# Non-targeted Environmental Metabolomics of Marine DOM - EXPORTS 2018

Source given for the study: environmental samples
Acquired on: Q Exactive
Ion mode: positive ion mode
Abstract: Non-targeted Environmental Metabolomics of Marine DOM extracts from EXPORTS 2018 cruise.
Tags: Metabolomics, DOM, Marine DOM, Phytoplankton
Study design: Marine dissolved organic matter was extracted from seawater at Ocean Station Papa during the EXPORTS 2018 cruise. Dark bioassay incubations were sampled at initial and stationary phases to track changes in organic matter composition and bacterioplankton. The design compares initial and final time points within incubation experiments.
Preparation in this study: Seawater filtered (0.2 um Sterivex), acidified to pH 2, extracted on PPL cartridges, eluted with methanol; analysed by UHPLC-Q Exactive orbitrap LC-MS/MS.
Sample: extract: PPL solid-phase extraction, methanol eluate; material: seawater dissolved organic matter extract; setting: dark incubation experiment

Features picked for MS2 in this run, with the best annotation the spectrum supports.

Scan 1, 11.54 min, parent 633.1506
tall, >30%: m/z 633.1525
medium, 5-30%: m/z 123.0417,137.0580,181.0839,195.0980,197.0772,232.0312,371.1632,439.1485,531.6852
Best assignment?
Unknown.

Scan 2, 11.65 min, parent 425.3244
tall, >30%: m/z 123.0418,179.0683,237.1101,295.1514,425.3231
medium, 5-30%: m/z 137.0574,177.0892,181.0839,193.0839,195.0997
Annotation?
No annotation.

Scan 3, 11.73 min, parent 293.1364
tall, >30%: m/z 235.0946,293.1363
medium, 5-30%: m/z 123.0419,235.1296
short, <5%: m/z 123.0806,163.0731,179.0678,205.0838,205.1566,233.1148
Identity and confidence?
Ion C14H22NaO5+, likely [M+Na]+ of C14H22O5; structure open.
Assigned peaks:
123.0419 = C5H8NaO2+
163.0731 = C8H12NaO2+
179.0678 = C8H12NaO3+
235.0946 = C11H16NaO4+ loss of C3H6O
293.1363 = precursor

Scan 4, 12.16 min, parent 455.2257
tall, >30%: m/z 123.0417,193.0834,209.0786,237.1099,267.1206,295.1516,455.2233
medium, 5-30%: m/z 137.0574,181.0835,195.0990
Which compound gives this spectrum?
Ion C21H36NaO9+, likely [M+Na]+ of C21H36O9; structure open.
Assigned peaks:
123.0417 = C5H8NaO2+
137.0574 = C6H10NaO2+
181.0835 = C8H14NaO3+
193.0834 = C9H14NaO3+
195.0990 = C9H16NaO3+
209.0786 = C9H14NaO4+
237.1099 = C11H18NaO4+
267.1206 = C12H20NaO5+
295.1516 = C14H24NaO5+
455.2233 = precursor

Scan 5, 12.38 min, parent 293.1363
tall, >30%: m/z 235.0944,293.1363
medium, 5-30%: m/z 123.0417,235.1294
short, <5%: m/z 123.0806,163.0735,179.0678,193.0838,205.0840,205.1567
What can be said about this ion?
Ion C14H22NaO5+, likely [M+Na]+ of C14H22O5; structure open.
Assigned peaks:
123.0417 = C5H8NaO2+
163.0735 = C8H12NaO2+
179.0678 = C8H12NaO3+
205.0840 = C10H14NaO3+ loss of C4H8O2
235.0944 = C11H16NaO4+ loss of C3H6O
293.1363 = precursor

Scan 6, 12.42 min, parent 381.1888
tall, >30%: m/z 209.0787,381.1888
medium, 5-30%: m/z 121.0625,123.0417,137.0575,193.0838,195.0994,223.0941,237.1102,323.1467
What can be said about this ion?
Ion C18H30NaO7+, likely [M+Na]+ of C18H30O7; structure open.
Assigned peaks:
121.0625 = C6H10NaO+
123.0417 = C5H8NaO2+
137.0575 = C6H10NaO2+
193.0838 = C9H14NaO3+
195.0994 = C9H16NaO3+
209.0787 = C9H14NaO4+
223.0941 = C10H16NaO4+
237.1102 = C11H18NaO4+
323.1467 = C15H24NaO6+ loss of C3H6O
381.1888 = precursor

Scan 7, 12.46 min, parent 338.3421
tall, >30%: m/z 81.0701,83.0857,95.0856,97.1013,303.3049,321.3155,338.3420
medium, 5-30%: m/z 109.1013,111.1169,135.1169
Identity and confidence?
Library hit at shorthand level: FA 22:1 amide | C22H43NO | [M+H]+. Compound class: fatty acid amide.
Assigned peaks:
81.0701 = C6H9+
83.0857 = C6H11+
95.0856 = C7H11+
97.1013 = C7H13+
109.1013 = C8H13+
111.1169 = C8H15+
135.1169 = C10H15+
303.3049 = C22H39+ loss of H2O + NH3
321.3155 = C22H41O+ loss of NH3
338.3420 = precursor

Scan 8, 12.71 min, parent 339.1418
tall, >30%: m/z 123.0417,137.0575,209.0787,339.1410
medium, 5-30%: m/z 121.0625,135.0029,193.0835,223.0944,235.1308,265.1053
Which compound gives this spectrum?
Ion C15H24NaO7+, likely [M+Na]+ of C15H24O7; structure open.
Assigned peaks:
121.0625 = C6H10NaO+
123.0417 = C5H8NaO2+
137.0575 = C6H10NaO2+
193.0835 = C9H14NaO3+
209.0787 = C9H14NaO4+
223.0944 = C10H16NaO4+
235.1308 = C12H20NaO3+
265.1053 = C12H18NaO5+ loss of C3H6O2
339.1410 = precursor

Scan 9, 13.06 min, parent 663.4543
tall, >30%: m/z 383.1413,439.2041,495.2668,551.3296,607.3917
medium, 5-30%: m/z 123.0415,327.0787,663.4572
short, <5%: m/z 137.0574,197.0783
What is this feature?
[M+H]+ of C42H63O4P. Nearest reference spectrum Tris(2,4-di-tert-butylphenyl)phosphate, CC(C)(C)c1ccc(OP(=O)(Oc2ccc(C(C)(C)C)cc2C(C)(C)C)Oc2ccc(C(C)(C)C)cc2C(C)(C)C)c(C(C)(C)C)c1; the fit is partial, so an isomer is as likely. Class: Organic acids and derivatives > Organic phosphoric acids and derivatives.
Assigned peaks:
383.1413 = C22H24O4P+
439.2041 = C26H32O4P+
495.2668 = C30H40O4P+
551.3296 = C34H48O4P+
607.3917 = C38H56O4P+ loss of C4H8
663.4572 = precursor

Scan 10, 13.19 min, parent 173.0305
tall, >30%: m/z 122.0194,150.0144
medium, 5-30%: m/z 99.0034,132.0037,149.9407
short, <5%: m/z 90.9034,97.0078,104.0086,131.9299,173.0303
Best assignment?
Unknown.

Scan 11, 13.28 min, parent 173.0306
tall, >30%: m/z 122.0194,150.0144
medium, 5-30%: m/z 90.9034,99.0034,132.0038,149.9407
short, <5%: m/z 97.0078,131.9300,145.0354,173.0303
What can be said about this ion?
Unassigned.

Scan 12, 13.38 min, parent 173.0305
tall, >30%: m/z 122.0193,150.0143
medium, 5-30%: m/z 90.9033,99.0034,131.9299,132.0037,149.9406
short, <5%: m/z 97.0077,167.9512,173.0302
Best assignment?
Unassigned.

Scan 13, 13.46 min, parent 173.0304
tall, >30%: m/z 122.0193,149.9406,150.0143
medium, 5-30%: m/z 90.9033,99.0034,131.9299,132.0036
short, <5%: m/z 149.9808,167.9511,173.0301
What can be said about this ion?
No annotation.

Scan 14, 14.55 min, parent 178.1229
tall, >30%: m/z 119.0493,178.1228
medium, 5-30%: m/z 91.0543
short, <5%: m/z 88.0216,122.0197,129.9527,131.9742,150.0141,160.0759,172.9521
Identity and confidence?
Ion formula C11H16NO+; adduct and structure open.
Assigned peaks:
91.0543 = C7H7+ loss of C4H9NO
119.0493 = C8H7O+ loss of C3H9N
178.1228 = precursor
Possible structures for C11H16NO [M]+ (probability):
trimethyl(phenacyl)azanium, C[N+](C)(C)CC(=O)c1ccccc1 (51%)
none of these (49%)
